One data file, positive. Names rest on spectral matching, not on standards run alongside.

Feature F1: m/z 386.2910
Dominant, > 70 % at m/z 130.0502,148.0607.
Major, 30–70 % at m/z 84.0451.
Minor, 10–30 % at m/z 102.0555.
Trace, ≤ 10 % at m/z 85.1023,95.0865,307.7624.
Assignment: Level 2: C21H39NO5 | [M+H]+ | CCCCCCCCCCCCCCCC(=O)NC(CCC(=O)O)C(=O)O The spectrum does not place double bonds or branches. RT = 7.0 min.
Peak assignments: 148.0607: C5H10NO4+ | 130.0502: C5H8NO3+ | 102.0555: C4H8NO2+ | 95.0865: C7H11+ | 85.1023: C6H13+ | 84.0451: C4H6NO+

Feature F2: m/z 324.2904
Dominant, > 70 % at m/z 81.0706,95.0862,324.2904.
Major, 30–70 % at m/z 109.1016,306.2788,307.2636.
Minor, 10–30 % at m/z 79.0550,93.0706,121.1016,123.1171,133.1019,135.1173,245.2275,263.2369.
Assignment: Ion formula C20H38NO2+; adduct and structure open. Confidence 1.00. RT = 7.0 min.
Peak assignments: 324.2904: C20H38NO2+ (precursor) | 307.2636: C20H35O2+ loss of NH3 | 263.2369: C18H31O+ loss of C2H7NO | 245.2275: C18H29+ loss of C2H9NO2 | 135.1173: C10H15+ | 133.1019: C10H13+ | 123.1171: C9H15+ | 121.1016: C9H13+ | 109.1016: C8H13+ | 95.0862: C7H11+ | 93.0706: C7H9+ | 81.0706: C6H9+ | 79.0550: C6H7+

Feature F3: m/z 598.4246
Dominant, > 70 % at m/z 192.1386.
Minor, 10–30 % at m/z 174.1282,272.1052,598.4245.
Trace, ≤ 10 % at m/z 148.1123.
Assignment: Formula only (level 4): C33H60NO6P, [M+H]+. RT = 8.1 min.
Peak assignments: 598.4245: C33H61NO6P+ (precursor) | 272.1052: C12H19NO4P+ | 192.1386: C12H18NO+ | 174.1282: C12H16N+ | 148.1123: C10H14N+

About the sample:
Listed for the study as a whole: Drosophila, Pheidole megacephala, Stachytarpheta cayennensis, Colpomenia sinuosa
MS platform: Q Exactive
Extract: methanol-water (4:1)
Latitude and longitude as deposited: 21.63 N, 158.04 W
Material: insect
Method: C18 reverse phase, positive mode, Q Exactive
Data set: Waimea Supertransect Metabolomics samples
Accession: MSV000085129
